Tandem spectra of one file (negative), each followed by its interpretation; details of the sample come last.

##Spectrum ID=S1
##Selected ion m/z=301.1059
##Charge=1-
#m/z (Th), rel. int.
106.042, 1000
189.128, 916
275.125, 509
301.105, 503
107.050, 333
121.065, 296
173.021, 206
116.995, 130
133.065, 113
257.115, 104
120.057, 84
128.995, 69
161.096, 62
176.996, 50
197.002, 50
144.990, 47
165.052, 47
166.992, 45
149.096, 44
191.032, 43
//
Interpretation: C15H18NaO5-; most likely C15H20O5 as [M+Na-2H]-. No structure assigned. Another ion of the same compound would help confirm this. Retention time: 8.6 min. CE 35.
Peak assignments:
106.042 C7H6O-•
107.050 C7H7O-
121.065 C8H9O-
133.065 C9H9O-
149.096 C10H13O-
161.096 C11H13O-
165.052 C7H10NaO3-
173.021 C8H6NaO3-
189.128 C13H17O-
191.032 C8H8NaO4-
257.115 C14H18NaO3-
301.105 precursor

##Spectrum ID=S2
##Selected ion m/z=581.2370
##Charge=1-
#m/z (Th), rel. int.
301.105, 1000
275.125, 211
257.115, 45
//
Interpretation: C25H42O13P- fits the precursor and fragments; [M-H]- of C25H43O13P. Structure not assigned. Retention time: 8.6 min. CE 35.
Peak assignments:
257.115 C9H22O6P-
275.125 C9H24O7P-
301.105 C10H22O8P-

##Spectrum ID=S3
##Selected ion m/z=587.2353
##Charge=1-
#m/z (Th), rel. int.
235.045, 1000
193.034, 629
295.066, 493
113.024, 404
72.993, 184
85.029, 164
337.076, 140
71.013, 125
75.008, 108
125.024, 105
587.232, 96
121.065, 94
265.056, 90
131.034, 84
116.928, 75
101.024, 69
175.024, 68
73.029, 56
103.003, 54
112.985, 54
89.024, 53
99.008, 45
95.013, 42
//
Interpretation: Best ion formula, uncertain: C27H39O14-. Retention time: 8.5 min. CE 35.
Peak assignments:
71.013 C3H3O2-
72.993 C2HO3-
73.029 C3H5O2-
75.008 C2H3O3-
85.029 C4H5O2-
89.024 C3H5O3-
95.013 C5H3O2-
99.008 C4H3O3-
101.024 C4H5O3-
103.003 C3H3O4-
113.024 C5H5O3-
121.065 C8H9O-
125.024 C6H5O3-
131.034 C5H7O4-
175.024 C6H7O6-
193.034 C6H9O7-
235.045 C8H11O8-
265.056 C9H13O9-
295.066 C10H15O10-
337.076 C12H17O11-
587.232 precursor

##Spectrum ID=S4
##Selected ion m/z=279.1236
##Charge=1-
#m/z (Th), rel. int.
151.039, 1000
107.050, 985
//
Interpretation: C15H19O5-; most likely C15H20O5 as [M-H]-. No structure assigned. Retention time: 8.6 min. CE 35.
Ranked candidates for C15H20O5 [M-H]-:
3-(4-carboxy-4-methylpentoxy)-4-methylbenzoic acid, Cc1ccc(C(=O)O)cc1OCCCC(C)(C)C(=O)O, p=0.28
something else, p=0.72
Peak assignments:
107.050 C7H7O-
151.039 C8H7O3-

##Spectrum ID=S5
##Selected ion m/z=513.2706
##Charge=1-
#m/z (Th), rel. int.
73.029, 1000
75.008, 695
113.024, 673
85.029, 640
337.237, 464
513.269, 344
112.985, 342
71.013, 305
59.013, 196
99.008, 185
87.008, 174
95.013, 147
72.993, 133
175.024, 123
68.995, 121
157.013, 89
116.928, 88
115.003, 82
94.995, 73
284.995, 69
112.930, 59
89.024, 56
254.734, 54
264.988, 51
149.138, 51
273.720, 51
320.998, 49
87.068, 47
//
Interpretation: C26H41O10-; most likely C26H42O10 as [M-H]-. No structure assigned. Retention time: 8.5 min. CE 35.
Peak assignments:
59.013 C2H3O2-
71.013 C3H3O2-
72.993 C2HO3-
73.029 C3H5O2-
75.008 C2H3O3-
85.029 C4H5O2-
87.008 C3H3O3-
89.024 C3H5O3-
95.013 C5H3O2-
99.008 C4H3O3-
113.024 C5H5O3-
115.003 C4H3O4-
157.013 C6H5O5-
175.024 C6H7O6-
337.237 C20H33O4-
513.269 precursor

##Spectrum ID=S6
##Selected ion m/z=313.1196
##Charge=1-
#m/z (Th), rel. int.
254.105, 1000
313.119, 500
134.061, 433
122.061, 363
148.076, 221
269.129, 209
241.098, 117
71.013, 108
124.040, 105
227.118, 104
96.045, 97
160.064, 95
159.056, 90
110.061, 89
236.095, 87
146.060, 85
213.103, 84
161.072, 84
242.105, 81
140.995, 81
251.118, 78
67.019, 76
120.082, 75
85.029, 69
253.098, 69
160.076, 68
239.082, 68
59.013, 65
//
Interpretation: C17H17N2O4-; most likely C17H18N2O4 as [M-H]-. No structure assigned. Retention time: 8.4 min. CE 35.
Ranked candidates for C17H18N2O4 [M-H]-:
C=CC1=C(C)C(=O)NC1=Cc1[nH]c(C=O)c(CCC(=O)O)c1C, p=0.11
C=CC1=C(C)C(=Cc2[nH]c(C=O)c(CCC(=O)O)c2C)NC1=O, p=0.09
something else, p=0.80
Peak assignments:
59.013 C2H3O2-
67.019 C4H3O-
71.013 C3H3O2-
85.029 C4H5O2-
96.045 C5H6NO-
110.061 C6H8NO-
120.082 C8H10N-
122.061 C7H8NO-
124.040 C6H6NO2-
134.061 C8H8NO-
146.060 C9H8NO-
148.076 C9H10NO-
159.056 C9H7N2O-
160.076 C10H10NO-
161.072 C9H9N2O-
213.103 C13H13N2O-
227.118 C14H15N2O-
239.082 C14H11N2O2-
241.098 C14H13N2O2-
251.118 C16H15N2O-
253.098 C15H13N2O2-
254.105 C15H14N2O2-•
269.129 C16H17N2O2-
313.119 precursor

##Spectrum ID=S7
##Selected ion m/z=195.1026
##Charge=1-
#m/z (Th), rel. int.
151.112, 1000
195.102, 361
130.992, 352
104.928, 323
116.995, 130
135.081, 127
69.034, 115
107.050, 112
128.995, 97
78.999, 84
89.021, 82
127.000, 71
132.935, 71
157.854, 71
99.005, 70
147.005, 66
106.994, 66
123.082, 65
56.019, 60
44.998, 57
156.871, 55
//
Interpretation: Ion formula C11H15O3-; adduct and structure open. Retention time: 8.4 min. CE 35.
Peak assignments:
44.998 CHO2-
69.034 C4H5O-
107.050 C7H7O-
123.082 C8H11O-
135.081 C9H11O-
151.112 C10H15O-
195.102 precursor

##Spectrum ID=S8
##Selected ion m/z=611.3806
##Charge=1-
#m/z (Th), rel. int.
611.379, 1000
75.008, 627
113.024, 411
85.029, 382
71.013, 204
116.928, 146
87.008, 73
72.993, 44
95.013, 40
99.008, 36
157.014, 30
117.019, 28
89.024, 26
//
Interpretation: Ion formula C33H55O10-; adduct and structure open. Retention time: 8.7 min. CE 35.
Peak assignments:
71.013 C3H3O2-
72.993 C2HO3-
75.008 C2H3O3-
85.029 C4H5O2-
87.008 C3H3O3-
89.024 C3H5O3-
95.013 C5H3O2-
99.008 C4H3O3-
113.024 C5H5O3-
117.019 C4H5O4-
157.014 C6H5O5-
611.379 precursor

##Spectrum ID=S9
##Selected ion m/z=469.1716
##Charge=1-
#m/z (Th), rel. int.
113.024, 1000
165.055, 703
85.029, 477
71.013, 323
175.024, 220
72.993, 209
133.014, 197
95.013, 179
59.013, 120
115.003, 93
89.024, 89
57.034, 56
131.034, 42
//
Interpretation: C22H29O11-; most likely C22H30O11 as [M-H]-. No structure assigned. Retention time: 8.6 min. CE 35.
Peak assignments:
57.034 C3H5O-
59.013 C2H3O2-
71.013 C3H3O2-
72.993 C2HO3-
85.029 C4H5O2-
89.024 C3H5O3-
95.013 C5H3O2-
113.024 C5H5O3-
115.003 C4H3O4-
131.034 C5H7O4-
133.014 C4H5O5-
165.055 C9H9O3-
175.024 C6H7O6-

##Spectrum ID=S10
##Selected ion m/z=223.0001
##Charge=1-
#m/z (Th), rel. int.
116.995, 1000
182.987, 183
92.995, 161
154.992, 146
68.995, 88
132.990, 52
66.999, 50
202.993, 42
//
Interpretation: Ion formula C6H2F7O-; adduct and structure open. Retention time: 8.3 min. CE 35.
Peak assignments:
66.999 C4F-
68.995 CF3-
92.995 C3F3-
116.995 C5F3-
202.993 C6HF6O-

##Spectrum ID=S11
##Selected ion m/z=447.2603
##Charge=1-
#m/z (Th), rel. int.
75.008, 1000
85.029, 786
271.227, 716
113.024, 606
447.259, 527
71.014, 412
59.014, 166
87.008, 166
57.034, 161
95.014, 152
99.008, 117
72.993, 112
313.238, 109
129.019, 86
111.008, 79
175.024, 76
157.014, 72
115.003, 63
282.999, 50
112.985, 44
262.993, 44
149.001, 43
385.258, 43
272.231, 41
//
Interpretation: Ion formula C22H39O9-; adduct and structure open. Retention time: 8.9 min. CE 35.
Peak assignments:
57.034 C3H5O-
59.014 C2H3O2-
71.014 C3H3O2-
72.993 C2HO3-
75.008 C2H3O3-
85.029 C4H5O2-
87.008 C3H3O3-
95.014 C5H3O2-
99.008 C4H3O3-
111.008 C5H3O3-
113.024 C5H5O3-
115.003 C4H3O4-
129.019 C5H5O4-
157.014 C6H5O5-
175.024 C6H7O6-
271.227 C16H31O3-
385.258 C21H37O6-
447.259 precursor

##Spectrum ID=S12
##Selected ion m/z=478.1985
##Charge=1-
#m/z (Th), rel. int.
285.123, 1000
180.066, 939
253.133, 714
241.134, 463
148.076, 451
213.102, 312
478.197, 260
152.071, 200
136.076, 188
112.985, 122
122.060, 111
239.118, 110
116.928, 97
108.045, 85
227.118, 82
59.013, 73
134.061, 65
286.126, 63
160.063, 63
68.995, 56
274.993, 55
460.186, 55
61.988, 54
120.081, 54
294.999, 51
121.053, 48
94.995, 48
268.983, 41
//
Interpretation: C26H28N3O6-; most likely C26H29N3O6 as [M-H]-. No structure assigned. Retention time: 8.9 min. CE 35.
Ranked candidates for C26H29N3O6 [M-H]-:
C=CC1=C(C)C(=Cc2[nH]c(Cc3[nH]c(C=O)c(C)c3CCC(=O)O)c(CCC(=O)O)c2C)NC1=O, p=0.11
C=CC1=C(C)C(=O)NC1=Cc1[nH]c(Cc2[nH]c(C=O)c(C)c2CCC(=O)O)c(CCC(=O)O)c1C, p=0.08
something else, p=0.81
Peak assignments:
59.013 C2H3O2-
108.045 C6H6NO-
120.081 C8H10N-
122.060 C7H8NO-
134.061 C8H8NO-
136.076 C8H10NO-
148.076 C9H10NO-
152.071 C8H10NO2-
180.066 C9H10NO3-
213.102 C13H13N2O-
227.118 C14H15N2O-
239.118 C15H15N2O-
241.134 C15H17N2O-
253.133 C16H17N2O-
285.123 C16H17N2O3-
460.186 C26H26N3O5-
478.197 precursor

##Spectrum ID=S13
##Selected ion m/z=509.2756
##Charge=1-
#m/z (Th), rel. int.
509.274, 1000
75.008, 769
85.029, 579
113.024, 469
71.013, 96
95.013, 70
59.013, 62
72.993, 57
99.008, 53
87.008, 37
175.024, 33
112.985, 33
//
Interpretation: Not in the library, but it fragments like Androsterone glucuronide (CC12CCC3C(CCC4CC(OC5OC(C(=O)O)C(O)C(O)C5O)CCC43C)C1CCC2=O) offset by +44.0262 = +C2H4O. So [M-H]- of C27H42O9. The scaffold is a hypothesis. Retention time: 8.5 min. CE 35.
Peak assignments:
59.013 C2H3O2-
71.013 C3H3O2-
72.993 C2HO3-
75.008 C2H3O3-
85.029 C4H5O2-
87.008 C3H3O3-
95.013 C5H3O2-
99.008 C4H3O3-
113.024 C5H5O3-
175.024 C6H7O6-
509.274 precursor

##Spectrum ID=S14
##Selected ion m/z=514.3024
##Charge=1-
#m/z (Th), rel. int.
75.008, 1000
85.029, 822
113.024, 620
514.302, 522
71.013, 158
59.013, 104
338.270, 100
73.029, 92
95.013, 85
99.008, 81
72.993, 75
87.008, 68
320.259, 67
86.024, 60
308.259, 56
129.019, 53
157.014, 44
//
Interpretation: C26H44NO9-; most likely C26H45NO9 as [M-H]-. No structure assigned. Retention time: 8.4 min. CE 35.
Peak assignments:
59.013 C2H3O2-
71.013 C3H3O2-
72.993 C2HO3-
73.029 C3H5O2-
75.008 C2H3O3-
85.029 C4H5O2-
86.024 C3H4NO2-
87.008 C3H3O3-
95.013 C5H3O2-
99.008 C4H3O3-
113.024 C5H5O3-
129.019 C5H5O4-
157.014 C6H5O5-
514.302 precursor

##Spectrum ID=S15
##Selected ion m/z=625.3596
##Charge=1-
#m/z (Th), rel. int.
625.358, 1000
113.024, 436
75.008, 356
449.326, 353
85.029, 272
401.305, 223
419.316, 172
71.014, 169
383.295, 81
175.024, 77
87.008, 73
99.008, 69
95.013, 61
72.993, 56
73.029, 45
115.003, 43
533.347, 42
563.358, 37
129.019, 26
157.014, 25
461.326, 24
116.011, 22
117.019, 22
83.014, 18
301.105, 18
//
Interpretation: C33H53O11-; most likely C33H54O11 as [M-H]-. No structure assigned. Retention time: 8.7 min. CE 35.
Peak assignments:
71.014 C3H3O2-
72.993 C2HO3-
73.029 C3H5O2-
75.008 C2H3O3-
83.014 C4H3O2-
85.029 C4H5O2-
87.008 C3H3O3-
95.013 C5H3O2-
99.008 C4H3O3-
113.024 C5H5O3-
115.003 C4H3O4-
117.019 C4H5O4-
129.019 C5H5O4-
157.014 C6H5O5-
175.024 C6H7O6-
383.295 C26H39O2-
533.347 C31H49O7-
563.358 C32H51O8-
625.358 precursor

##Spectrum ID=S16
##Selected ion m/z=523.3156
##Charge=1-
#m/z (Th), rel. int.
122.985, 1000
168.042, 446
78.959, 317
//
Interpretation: Lipid SM 18:1;O2 (C23H47N2O6P, [M+HCOO]-); chains and positions are not fixed. Retention time: 8.3 min. CE 35.
Peak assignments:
78.959 O3P-
122.985 C2H4O4P-
168.042 C4H11NO4P-

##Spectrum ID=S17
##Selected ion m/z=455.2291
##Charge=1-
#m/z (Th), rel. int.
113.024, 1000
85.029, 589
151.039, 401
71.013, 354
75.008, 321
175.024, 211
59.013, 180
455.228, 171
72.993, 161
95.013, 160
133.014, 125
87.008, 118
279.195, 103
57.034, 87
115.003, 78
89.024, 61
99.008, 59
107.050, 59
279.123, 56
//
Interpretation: C23H35O9-; most likely C23H36O9 as [M-H]-. No structure assigned. Retention time: 8.4 min. CE 35.
Peak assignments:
57.034 C3H5O-
59.013 C2H3O2-
71.013 C3H3O2-
72.993 C2HO3-
75.008 C2H3O3-
85.029 C4H5O2-
87.008 C3H3O3-
89.024 C3H5O3-
95.013 C5H3O2-
99.008 C4H3O3-
107.050 C7H7O-
113.024 C5H5O3-
115.003 C4H3O4-
133.014 C4H5O5-
151.039 C8H7O3-
175.024 C6H7O6-
279.123 C15H19O5-
279.195 C17H27O3-
455.228 precursor

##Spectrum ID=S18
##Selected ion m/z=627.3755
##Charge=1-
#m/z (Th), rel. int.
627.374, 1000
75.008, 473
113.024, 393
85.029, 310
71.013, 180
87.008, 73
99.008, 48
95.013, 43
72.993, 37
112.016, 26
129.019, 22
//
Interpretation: C33H55O11-; most likely C33H56O11 as [M-H]-. No structure assigned. Retention time: 8.4 min. CE 35.
Peak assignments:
71.013 C3H3O2-
72.993 C2HO3-
75.008 C2H3O3-
85.029 C4H5O2-
87.008 C3H3O3-
95.013 C5H3O2-
99.008 C4H3O3-
113.024 C5H5O3-
129.019 C5H5O4-
627.374 precursor

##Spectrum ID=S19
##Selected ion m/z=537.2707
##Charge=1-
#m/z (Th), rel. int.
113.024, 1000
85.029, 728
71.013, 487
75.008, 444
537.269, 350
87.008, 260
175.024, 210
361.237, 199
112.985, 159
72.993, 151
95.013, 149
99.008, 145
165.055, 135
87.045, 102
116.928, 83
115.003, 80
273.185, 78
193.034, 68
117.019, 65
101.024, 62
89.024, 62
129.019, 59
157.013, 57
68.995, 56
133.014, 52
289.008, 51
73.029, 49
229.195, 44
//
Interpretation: C28H41O10-; most likely C28H42O10 as [M-H]-. No structure assigned. Retention time: 8.7 min. CE 35.
Peak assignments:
71.013 C3H3O2-
72.993 C2HO3-
73.029 C3H5O2-
75.008 C2H3O3-
85.029 C4H5O2-
87.008 C3H3O3-
87.045 C4H7O2-
89.024 C3H5O3-
95.013 C5H3O2-
99.008 C4H3O3-
101.024 C4H5O3-
113.024 C5H5O3-
115.003 C4H3O4-
117.019 C4H5O4-
129.019 C5H5O4-
133.014 C4H5O5-
157.013 C6H5O5-
165.055 C9H9O3-
175.024 C6H7O6-
193.034 C6H9O7-
229.195 C17H25-
273.185 C18H25O2-
361.237 C22H33O4-
537.269 precursor

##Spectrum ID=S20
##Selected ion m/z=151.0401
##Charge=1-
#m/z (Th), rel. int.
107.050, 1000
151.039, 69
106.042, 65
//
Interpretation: Ion formula C8H7O3-; adduct and structure open. Retention time: 8.6 min. CE 35.
Peak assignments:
107.050 C7H7O-
151.039 precursor

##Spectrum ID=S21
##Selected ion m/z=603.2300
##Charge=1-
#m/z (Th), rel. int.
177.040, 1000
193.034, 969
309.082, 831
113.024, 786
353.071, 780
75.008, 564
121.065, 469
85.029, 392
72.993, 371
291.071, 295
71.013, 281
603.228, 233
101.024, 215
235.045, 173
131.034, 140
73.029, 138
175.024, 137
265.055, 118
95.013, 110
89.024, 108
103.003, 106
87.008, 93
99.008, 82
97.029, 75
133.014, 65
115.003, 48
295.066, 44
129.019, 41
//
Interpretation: Ion formula C27H39O15-; adduct and structure open. Retention time: 8.3 min. CE 35.
Peak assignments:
71.013 C3H3O2-
72.993 C2HO3-
73.029 C3H5O2-
75.008 C2H3O3-
85.029 C4H5O2-
87.008 C3H3O3-
89.024 C3H5O3-
95.013 C5H3O2-
97.029 C5H5O2-
99.008 C4H3O3-
101.024 C4H5O3-
103.003 C3H3O4-
113.024 C5H5O3-
115.003 C4H3O4-
121.065 C8H9O-
129.019 C5H5O4-
131.034 C5H7O4-
133.014 C4H5O5-
175.024 C6H7O6-
177.040 C6H9O6-
193.034 C6H9O7-
235.045 C8H11O8-
265.055 C9H13O9-
291.071 C11H15O9-
295.066 C10H15O10-
309.082 C11H17O10-
353.071 C12H17O12-
603.228 precursor

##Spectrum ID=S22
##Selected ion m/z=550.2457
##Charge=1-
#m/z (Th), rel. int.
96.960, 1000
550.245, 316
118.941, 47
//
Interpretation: C26H41NNaO8S-; most likely C26H43NO8S as [M+Na-2H]-. No structure assigned. Another ion of the same compound would help confirm this. Retention time: 8.6 min. CE 35.
Peak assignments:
96.960 HO4S-
550.245 precursor

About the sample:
Organism or sample type: Homo sapiens
Acquired on: Thermo Orbitrap Fusion Lumos Tribrid
Study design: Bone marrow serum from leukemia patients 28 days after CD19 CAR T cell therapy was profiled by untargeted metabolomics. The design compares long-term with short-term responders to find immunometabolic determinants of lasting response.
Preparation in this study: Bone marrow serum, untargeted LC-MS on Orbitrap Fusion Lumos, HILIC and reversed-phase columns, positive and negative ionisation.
This injection: method: reversed-phase negative; clinical group: leukemia, long-term responder to CD19 CAR T therapy; treatment: CD19 CAR T cell therapy; time: day 28 after CAR T infusion; material: bone marrow serum
Dataset: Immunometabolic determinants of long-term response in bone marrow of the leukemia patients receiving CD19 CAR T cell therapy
